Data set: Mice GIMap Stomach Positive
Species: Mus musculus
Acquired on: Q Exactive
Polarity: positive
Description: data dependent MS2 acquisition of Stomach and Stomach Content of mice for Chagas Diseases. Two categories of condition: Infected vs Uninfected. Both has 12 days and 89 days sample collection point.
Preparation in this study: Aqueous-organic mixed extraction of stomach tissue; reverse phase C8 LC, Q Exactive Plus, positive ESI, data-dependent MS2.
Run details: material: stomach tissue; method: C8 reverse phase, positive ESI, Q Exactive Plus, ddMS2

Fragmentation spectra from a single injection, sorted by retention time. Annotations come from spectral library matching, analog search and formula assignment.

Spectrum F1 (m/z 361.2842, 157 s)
above 20% of base peak	361.2842 [C22H37N2O2+ precursor], 344.2578 [C22H34NO2+ (NH3 lost)], 81.0698 [C6H9+], 72.0807 [C4H10N+], 67.0543 [C5H7+]
5-20%	329.0584, 290.2114 [C18H28NO2+ (C4H9N lost)], 273.1847 [C18H25O2+ (C4H12N2 lost)], 245.1896 [C17H25O+], 244.0424, 175.0752 [C11H11O2+], 163.0752 [C10H11O2+], 147.0803 [C10H11O+], 129.0697 [C10H9+], 119.0854 [C9H11+], 105.0699 [C8H9+], 95.0854 [C7H11+], 93.0698 [C7H9+], 91.0541 [C7H7+], 79.0542 [C6H7+], 69.0699 [C5H9+], 55.0545 [C4H7+]
-> Best ion formula, uncertain: C22H37N2O2+. (p = 0.52)

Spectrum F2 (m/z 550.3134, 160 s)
above 20% of base peak	550.3132 [C26H49NO9P+ precursor], 184.0732 [C5H15NO4P+], 124.9997 [C2H6O4P+], 104.1069 [C5H14NO+], 86.0963 [C5H12N+]
5-20%	71.0729, 60.0810 [C3H10N+]
below 5%	532.3022 [C26H47NO8P+ (H2O lost)], 70.0651 [C4H8N+]
-> Composition C26H49NO9P+; not identified further. Class: Glycerophospholipids. (p = 0.93)

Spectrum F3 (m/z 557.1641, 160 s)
above 20% of base peak	177.0544 [C10H9O3+], 145.0282 [C9H5O2+]
5-20%	169.0493 [C8H9O4+], 149.0596 [C9H9O2+], 117.0333 [C8H5O+], 109.0283 [C6H5O2+], 89.0384 [C7H5+]
below 5%	303.0859 [C16H15O6+], 186.0548
-> Composition C28H29O12+; not identified further. (p = 0.91)

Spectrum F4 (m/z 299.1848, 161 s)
above 20% of base peak	299.1867 [C16H27O5+ precursor], 179.0337, 165.1273 [C11H17O+], 157.1010 [C12H13+], 147.1167 [C11H15+], 123.1166 [C9H15+], 121.1011 [C9H13+], 119.0855 [C9H11+], 107.0854 [C8H11+], 105.0698 [C8H9+], 95.0855 [C7H11+], 93.0698 [C7H9+], 91.0541 [C7H7+], 81.0698 [C6H9+], 79.0542 [C6H7+], 69.0699 [C5H9+], 67.0543 [C5H7+], 55.0545 [C4H7+]
5-20%	143.0854 [C11H11+], 133.1010 [C10H13+], 107.0490 [C7H7O+], 57.0338 [C3H5O+]
-> Composition C16H27O5+; not identified further. (p = 0.98)

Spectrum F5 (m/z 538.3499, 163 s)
above 20% of base peak	538.3499 [C26H53NO8P+ precursor], 184.0732 [C5H15NO4P+], 124.9997 [C2H6O4P+], 104.1068 [C5H14NO+], 86.0963 [C5H12N+]
5-20%	520.3383 [C26H51NO7P+ (H2O lost)], 148.0036, 71.0729, 60.0810 [C3H10N+]
-> Lipid LPC 18:1;O (C26H52NO8P, [M+H]+); chains and positions are not fixed. (p = 0.90)

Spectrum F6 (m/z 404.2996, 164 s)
above 20% of base peak	351.2525 [C21H35O4+ (2 H2O + NH3 lost)], 277.2158 [C18H29O2+], 227.1276, 81.0698 [C6H9+], 71.0855 [C5H11+], 67.0543 [C5H7+]
5-20%	245.1384 [C12H21O5+], 229.1432 [C12H21O4+], 173.1172 [C9H17O3+], 151.1115 [C10H15O+], 125.0960 [C8H13O+], 109.1011 [C8H13+], 107.0855 [C8H11+], 99.0803 [C6H11O+], 97.1011 [C7H13+], 95.0854 [C7H11+], 93.0698 [C7H9+], 91.0542 [C7H7+], 83.0854 [C6H11+], 79.0542 [C6H7+], 69.0699 [C5H9+], 55.0545 [C4H7+]
-> Likely formula C21H38O6 ([M+NH4]+, ion C21H42NO6+). (p = 0.96)

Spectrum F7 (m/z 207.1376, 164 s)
above 20% of base peak	207.1375 [C13H19O2+ precursor], 171.1167 [C13H15+ (2 H2O lost)], 147.1166 [C11H15+ (C2H4O2 lost)], 105.0698 [C8H9+], 93.0698 [C7H9+], 91.0541 [C7H7+], 81.0698 [C6H9+], 79.0542 [C6H7+], 67.0543 [C5H7+]
5-20%	189.1272 [C13H17O+ (H2O lost)], 175.0388, 164.0467, 161.1323 [C12H17+ (CH2O2 lost)], 147.0439, 145.1010 [C11H13+ (C2H6O2 lost)], 133.1010 [C10H13+ (C3H6O2 lost)], 129.0698 [C10H9+ (C3H10O2 lost)], 119.0854 [C9H11+ (C4H8O2 lost)], 119.0491 [C8H7O+ (C5H12O lost)], 107.0854 [C8H11+], 95.0854 [C7H11+], 95.0490 [C6H7O+]
-> Composition C13H19O2+; not identified further. (p = 1.00)

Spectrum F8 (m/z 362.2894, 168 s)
above 20% of base peak	277.2162 [C18H29O2+ (CH11NO3 lost)], 231.1377, 213.1270, 203.1281 [C10H19O4+], 187.1324 [C10H19O3+], 173.1173 [C9H17O3+], 155.1067 [C9H15O2+], 109.1012 [C8H13+], 107.0853 [C8H11+], 95.0854 [C7H11+], 93.0699 [C7H9+], 86.0965, 83.0854 [C6H11+], 81.0699 [C6H9+], 79.0542 [C6H7+], 72.0808, 71.0492 [C4H7O+], 70.0652, 69.0699 [C5H9+], 67.0543 [C5H7+], 60.0446, 55.0545 [C4H7+]
-> Composition C19H40NO5+; not identified further. (p = 0.91)

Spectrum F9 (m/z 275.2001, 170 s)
above 20% of base peak	275.2003 [C18H27O2+ precursor], 173.1323 [C13H17+], 133.1010 [C10H13+], 119.0854 [C9H11+], 105.0698 [C8H9+]
5-20%	257.1899 [C18H25O+ (H2O lost)], 159.1166 [C12H15+], 157.1010 [C12H13+], 147.1166 [C11H15+], 145.1010 [C11H13+], 135.0803 [C9H11O+], 131.0854 [C10H11+], 121.1010 [C9H13+], 117.0697 [C9H9+], 107.0854 [C8H11+], 95.0854 [C7H11+], 93.0698 [C7H9+], 91.0541 [C7H7+], 81.0698 [C6H9+], 79.0542 [C6H7+], 67.0543 [C5H7+], 55.0545 [C4H7+]
-> Composition C18H27O2+; not identified further. (p = 1.00)

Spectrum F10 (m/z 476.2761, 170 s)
above 20% of base peak	335.2576 [C21H35O3+], 119.0855 [C9H11+], 81.0698 [C6H9+], 67.0543 [C5H7+], 62.0602 [C2H8NO+]
5-20%	476.2776 [C23H43NO7P+ precursor], 458.2637, 304.2630 [C20H34NO+], 133.1011 [C10H13+], 131.0856 [C10H11+], 121.1011 [C9H13+], 109.1011 [C8H13+], 107.0855 [C8H11+], 105.0698 [C8H9+], 98.9841 [H4O4P+], 95.0855 [C7H11+], 93.0698 [C7H9+], 91.0541 [C7H7+], 86.0963, 79.0542 [C6H7+], 69.0699 [C5H9+], 55.0545 [C4H7+]
-> Fragments are those of a lysophosphatidylethanolamine. Mass fits LPE 18:3, C23H42NO7P, as [M+H]+.

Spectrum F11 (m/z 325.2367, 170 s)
above 20% of base peak	325.2361 [C19H33O4+ precursor], 307.2256 [C19H31O3+ (H2O lost)], 293.2107, 275.2003, 151.1116 [C10H15O+], 121.1010 [C9H13+], 119.0854 [C9H11+], 111.0803 [C7H11O+], 109.1011 [C8H13+], 107.0854 [C8H11+], 99.0804 [C6H11O+], 95.0854 [C7H11+], 93.0698 [C7H9+], 91.0541 [C7H7+], 83.0854 [C6H11+], 81.0698 [C6H9+], 79.0542 [C6H7+], 71.0855 [C5H11+], 69.0699 [C5H9+], 67.0543 [C5H7+], 55.0545 [C4H7+], 55.0181
-> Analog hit: FA 18:3;O | [M+H]+ | delta +30.0106 | +CH2O. (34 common, 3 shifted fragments) Formula C19H32O4, [M+H]+. The formula is firmer than the structure.

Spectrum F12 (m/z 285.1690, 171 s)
above 20% of base peak	285.1691 [C15H25O5+ precursor], 211.1326 [C12H19O3+ (C3H6O2 lost)], 193.1221 [C12H17O2+ (C3H8O3 lost)], 156.0111, 119.0854 [C9H11+], 108.0442, 105.0698 [C8H9+], 95.0490 [C6H7O+], 91.0541 [C7H7+], 85.0283 [C4H5O2+], 83.0854 [C6H11+], 81.0698 [C6H9+], 81.0334 [C5H5O+], 79.0542 [C6H7+], 67.0543 [C5H7+], 57.0337 [C3H5O+]
5-20%	267.1587 [C15H23O4+ (H2O lost)], 175.1115 [C12H15O+], 157.1010 [C12H13+], 147.1166 [C11H15+], 93.0698 [C7H9+], 55.0545 [C4H7+]
-> Composition C15H25O5+; not identified further. (p = 0.98)

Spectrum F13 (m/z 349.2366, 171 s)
above 20% of base peak	349.2363 [C21H33O4+ precursor], 275.2003 [C18H27O2+ (C3H6O2 lost)], 219.1741 [C15H23O+], 149.0959 [C10H13O+], 133.1010 [C10H13+], 131.0854 [C10H11+], 121.1010 [C9H13+], 119.0854 [C9H11+], 109.0647 [C7H9O+], 107.0854 [C8H11+], 105.0697 [C8H9+], 95.0854 [C7H11+], 93.0698 [C7H9+], 91.0541 [C7H7+], 81.0698 [C6H9+], 79.0542 [C6H7+], 67.0543 [C5H7+], 57.0337 [C3H5O+], 55.0545 [C4H7+]
5-20%	109.1010 [C8H13+], 107.0490 [C7H7O+], 69.0699 [C5H9+]
-> Composition C21H33O4+; not identified further. (p = 0.98)

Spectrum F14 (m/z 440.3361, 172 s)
above 20% of base peak	387.2887 [C25H39O3+ (2 H2O + NH3 lost)], 369.2780 [C25H37O2+ (H9NO3 lost)]
5-20%	337.2522 [C24H33O+], 319.2416, 213.1636 [C16H21+], 209.1322 [C16H17+], 199.1477 [C15H19+], 159.1167 [C12H15+], 157.1011 [C12H13+], 147.1167 [C11H15+], 145.1010 [C11H13+], 133.1010 [C10H13+], 120.0807, 119.0854 [C9H11+], 115.0753 [C6H11O2+], 107.0854 [C8H11+], 105.0698 [C8H9+], 95.0854 [C7H11+], 93.0699 [C7H9+], 86.0964, 81.0698 [C6H9+], 70.0651
-> Composition C25H46NO5+; not identified further. (p = 1.00)

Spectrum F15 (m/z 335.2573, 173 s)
above 20% of base peak	335.2567 [C21H35O3+ precursor], 107.0854 [C8H11+], 95.0854 [C7H11+], 93.0698 [C7H9+], 81.0698 [C6H9+], 79.0542 [C6H7+], 67.0543 [C5H7+]
5-20%	261.2210 [C18H29O+ (C3H6O2 lost)], 243.2103 [C18H27+ (C3H8O3 lost)], 149.1322 [C11H17+], 135.1166 [C10H15+], 133.1009 [C10H13+], 131.0854 [C10H11+], 123.1166 [C9H15+], 121.1010 [C9H13+], 119.0853 [C9H11+], 109.1010 [C8H13+], 105.0698 [C8H9+], 91.0541 [C7H7+], 69.0699 [C5H9+], 57.0337 [C3H5O+], 55.0545 [C4H7+]
-> Composition C21H35O3+; not identified further. (p = 1.00)

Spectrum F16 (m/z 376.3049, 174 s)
above 20% of base peak	302.1857, 277.2161 [C18H29O2+ (C2H13NO3 lost)], 241.1788, 203.1275 [C10H19O4+], 187.1328 [C10H19O3+], 173.1172 [C9H17O3+], 155.1066 [C9H15O2+], 149.0596 [C9H9O2+], 125.0960 [C8H13O+], 109.1011 [C8H13+], 107.0854 [C8H11+], 105.0334 [C7H5O+], 97.1011 [C7H13+], 95.0854 [C7H11+], 93.0698 [C7H9+], 81.0698 [C6H9+], 71.0855 [C5H11+], 71.0491 [C4H7O+], 70.0651, 67.0543 [C5H7+], 57.0701 [C4H9+], 55.0545 [C4H7+]
-> Composition C20H42NO5+; not identified further. (p = 0.90)

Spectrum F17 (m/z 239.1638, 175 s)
above 20% of base peak	207.1378 [C13H19O2+ (CH4O lost)], 189.1271 [C13H17O+ (CH6O2 lost)], 171.1167 [C13H15+ (CH8O3 lost)], 161.1323 [C12H17+ (C2H6O3 lost)], 147.1166 [C11H15+ (C3H8O3 lost)], 129.0697 [C10H9+], 119.0854 [C9H11+], 105.0698 [C8H9+], 95.0854 [C7H11+], 95.0490 [C6H7O+], 93.0698 [C7H9+], 91.0541 [C7H7+], 83.0490 [C5H7O+], 81.0698 [C6H9+], 79.0542 [C6H7+], 67.0543 [C5H7+], 55.0545 [C4H7+]
5-20%	179.1258, 145.1010 [C11H13+ (C3H10O3 lost)], 133.1011 [C10H13+], 107.0854 [C8H11+], 69.0699 [C5H9+]
-> Composition C14H23O3+; not identified further. (p = 1.00)

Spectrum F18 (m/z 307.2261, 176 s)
above 20% of base peak	307.2260 [C19H31O3+ precursor], 275.2002 [C18H27O2+ (CH4O lost)], 151.1116 [C10H15O+], 149.0959 [C10H13O+], 145.1010 [C11H13+], 145.0494, 133.1011 [C10H13+], 127.0387, 119.0854 [C9H11+], 111.0803 [C7H11O+], 107.0854 [C8H11+], 107.0491 [C7H7O+], 105.0698 [C8H9+], 95.0854 [C7H11+], 95.0490 [C6H7O+], 93.0697 [C7H9+], 91.0541 [C7H7+], 81.0698 [C6H9+], 79.0542 [C6H7+], 69.0699 [C5H9+], 67.0543 [C5H7+], 55.0545 [C4H7+]
-> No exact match. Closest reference: FA 18:3;O2 ([M+H-H2O]+ 293.2111), shifted by +14.0157 (+CH2). (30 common, 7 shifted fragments) That gives C19H31O3+. Probably one more CH2 (methylated form or homolog); the site is not known. The formula is firmer than the structure.

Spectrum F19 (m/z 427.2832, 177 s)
above 20% of base peak	367.2627 [C25H35O2+ (C2H4O2 lost)], 349.2523 [C25H33O+ (C2H6O3 lost)], 119.0854 [C9H11+], 107.0854 [C8H11+], 95.0854 [C7H11+], 93.0698 [C7H9+], 81.0698 [C6H9+]
5-20%	356.2655, 321.2570, 213.1272 [C15H17O+], 185.1323 [C14H17+], 159.1169 [C12H15+], 157.1009 [C12H13+], 145.1009 [C11H13+], 135.1167 [C10H15+], 133.1012 [C10H13+], 121.1011 [C9H13+], 109.1011 [C8H13+], 105.0698 [C8H9+], 79.0542 [C6H7+], 69.0699, 67.0543 [C5H7+]
-> Level 3: related to the [M+H-H2O]+ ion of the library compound, CC(=O)OC1CCC2(C)C3CCC4(C)C(CC5CCCCC54C(C)=O)C3CC3OC32C1, with +O (+15.9949 Da). 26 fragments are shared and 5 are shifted. Ion formula C27H39O4+. The scaffold is a hypothesis.

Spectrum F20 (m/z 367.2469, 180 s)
above 20% of base peak	367.2462 [C21H35O5+ precursor], 293.2108 [C18H29O3+ (C3H6O2 lost)], 275.2003 [C18H27O2+ (C3H8O3 lost)], 93.0698 [C7H9+], 81.0698 [C6H9+], 79.0542 [C6H7+], 71.0855 [C5H11+], 67.0543 [C5H7+], 55.0545 [C4H7+]
5-20%	151.1116 [C10H15O+], 125.0960 [C8H13O+], 109.1011 [C8H13+], 107.0854 [C8H11+], 105.0699 [C8H9+], 99.0804 [C6H11O+], 97.1011 [C7H13+], 95.0854 [C7H11+], 95.0490 [C6H7O+], 91.0541 [C7H7+], 69.0699 [C5H9+], 57.0338 [C3H5O+], 55.0181 [C3H3O+]
-> Composition C21H35O5+; not identified further. (p = 0.96)

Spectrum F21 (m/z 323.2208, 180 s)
above 20% of base peak	323.2215 [C19H31O4+ precursor], 305.2110 [C19H29O3+ (H2O lost)], 291.1952 [C18H27O3+ (CH4O lost)], 273.1846 [C18H25O2+ (CH6O2 lost)], 107.0854 [C8H11+], 95.0855 [C7H11+], 93.0698 [C7H9+], 91.0541 [C7H7+], 81.0698 [C6H9+], 79.0541 [C6H7+], 69.0699 [C5H9+], 67.0543 [C5H7+], 55.0545 [C4H7+]
5-20%	193.1222 [C12H17O2+], 121.1011 [C9H13+], 119.0854 [C9H11+], 111.0804 [C7H11O+], 109.1010 [C8H13+], 105.0699 [C8H9+], 95.0490 [C6H7O+], 71.0856 [C5H11+], 57.0701 [C4H9+]
-> Composition C19H31O4+; not identified further. (p = 1.00)

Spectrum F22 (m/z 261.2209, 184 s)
above 20% of base peak	261.2210 [C18H29O+ precursor], 243.2105 [C18H27+ (H2O lost)], 135.1166 [C10H15+], 121.1010 [C9H13+], 107.0854 [C8H11+], 95.0854 [C7H11+], 93.0698 [C7H9+], 81.0698 [C6H9+], 79.0542 [C6H7+], 67.0543 [C5H7+]
5-20%	163.1479 [C12H19+ (C6H10O lost)], 149.1324 [C11H17+], 147.1166 [C11H15+], 145.1010 [C11H13+], 133.1011 [C10H13+], 131.0853 [C10H11+], 120.0806, 119.0854 [C9H11+], 109.1011 [C8H13+], 105.0698 [C8H9+], 91.0541 [C7H7+], 55.0545 [C4H7+]
-> Formula only (level 4): ion C18H29O+; adduct uncertain.

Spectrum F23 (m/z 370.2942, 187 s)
above 20% of base peak	352.2546, 278.2190, 121.1006 [C9H13+], 119.0853 [C9H11+], 109.1010 [C8H13+], 107.0854 [C8H11+], 105.0698 [C8H9+], 97.1010 [C7H13+], 95.0855 [C7H11+], 93.0697 [C7H9+], 91.0540 [C7H7+], 86.0963, 83.0853 [C6H11+], 81.0699 [C6H9+], 79.0542 [C6H7+], 71.0854 [C5H11+], 69.0700 [C5H9+], 67.0543 [C5H7+], 57.0701 [C4H9+], 55.0545 [C4H7+]
5-20%	148.1199, 82.0732
-> Composition C21H40NO4+; not identified further. (p = 0.96)

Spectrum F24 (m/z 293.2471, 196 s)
above 20% of base peak	293.2466 [C19H33O2+ precursor], 109.1011 [C8H13+], 95.0854 [C7H11+], 93.0698 [C7H9+], 81.0698 [C6H9+], 67.0543 [C5H7+]
5-20%	275.2006, 243.2107 [C18H27+ (CH6O2 lost)], 151.1116 [C10H15O+], 135.1168 [C10H15+], 131.0853 [C10H11+], 123.1168 [C9H15+], 121.1010 [C9H13+], 120.0808, 107.0853 [C8H11+], 105.0699 [C8H9+], 95.0491, 91.0542 [C7H7+], 86.0962, 79.0542 [C6H7+], 69.0699 [C5H9+], 55.0546 [C4H7+]
-> Lipid FA 18:3 methyl ester (C19H32O2, [M+H]+), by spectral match.

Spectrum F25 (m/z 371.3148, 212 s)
above 20% of base peak	147.0651 [C6H11O4+], 129.0545 [C6H9O3+], 111.0440 [C6H7O2+], 101.0597 [C5H9O2+], 83.0490 [C5H7O+], 71.0855 [C5H11+], 57.0702 [C4H9+], 55.0545 [C4H7+]
5-20%	184.0729, 59.0493
-> Putatively Di(2-ethylhexyl) adipate (C22H42O4, [M+H]+): CCCCC(CC)COC(=O)CCCCC(=O)OCC(CC)CCCC
